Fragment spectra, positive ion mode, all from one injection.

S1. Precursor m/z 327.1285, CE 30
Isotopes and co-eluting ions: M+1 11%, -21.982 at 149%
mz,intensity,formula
123.053,6,C4H8N2NaO+
155.043,20,C4H8N2NaO3+
169.059,4,C5H10N2NaO3+
194.091,9,C7H13N3NaO2+
199.070,3,C6H12N2NaO4+
213.086,3,C7H14N2NaO4+
222.085,7,C8H13N3NaO3+
238.117,6,C9H17N3NaO3+ loss of C2H3NO3
240.096,7,C8H15N3NaO4+ loss of C3H5NO2
266.076,13,C9H13N3NaO5+ loss of C2H7NO
283.102,12,C9H16N4NaO5+ loss of C2H4O
309.118,4,C11H18N4NaO5+ loss of H2O
310.102,24,C11H17N3NaO6+ loss of NH3
327.129,100,C11H20N4NaO6+ (precursor)
ID: Likely formula C11H20N4O6 ([M+Na]+, ion C11H20N4NaO6+). tR 9.4 min.

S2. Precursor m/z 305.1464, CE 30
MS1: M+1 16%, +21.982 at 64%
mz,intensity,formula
74.060,25,C3H8NO+
84.045,20,C4H6NO+
101.071,22,C4H9N2O+
106.050,100,C3H8NO3+
133.061,77,C4H9N2O3+
145.098,58,C6H13N2O2+
154.098,61,C7H12N3O+
155.082,54,C7H11N2O2+
173.093,37,C7H13N2O3+
182.093,40,C8H12N3O2+
183.077,21,C8H11N2O3+
200.103,22,C8H14N3O3+
270.109,36,C11H16N3O5+ loss of H2O + NH3
287.136,78,C11H19N4O5+ loss of H2O
ID: Likely formula C11H20N4O6 ([M+H]+, ion C11H21N4O6+). tR 9.4 min.
Ranked candidates for C11H20N4O6 [M+H]+: Thr-Ala-Asn, CC(NC(=O)C(N)C(C)O)C(=O)NC(CC(N)=O)C(=O)O (0.24); something else (0.76)

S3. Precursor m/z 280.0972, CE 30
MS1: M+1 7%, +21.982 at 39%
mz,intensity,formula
56.050,16,C3H6N+
87.056,14,C3H7N2O+
154.050,29,C7H8NO3+
157.061,17,C6H9N2O3+
166.054,34,C5H12NO3S+
171.077,23,C7H11N2O3+
181.061,14,C8H9N2O3+ loss of CH9NO2S
182.045,100,C8H8NO4+ loss of CH10N2OS
199.072,26,C8H11N2O4+ loss of CH7NOS
221.059,18,C7H13N2O4S+ loss of C2H5NO
246.044,43,
262.087,8,C9H16N3O4S+ loss of H2O
263.070,36,C9H15N2O5S+ loss of NH3
280.097,49,C9H18N3O5S+ (precursor)
ID: Likely formula C9H17N3O5S ([M+H]+, ion C9H18N3O5S+). Likely class: Carboxylic acids and derivatives. tR 9.5 min.
Ranked candidates for C9H17N3O5S [M+H]+: CS(=O)CCC(NC(=O)C(N)CC(N)=O)C(=O)O (0.44); something else (0.56)

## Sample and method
Species: Homo sapiens
MS platform: Thermo Q Exactive Plus Orbitrap
Run details: material: jejunum lumen supernatant; method: HILIC, positive mode; time: time point 3; factor: Time point 3
Project: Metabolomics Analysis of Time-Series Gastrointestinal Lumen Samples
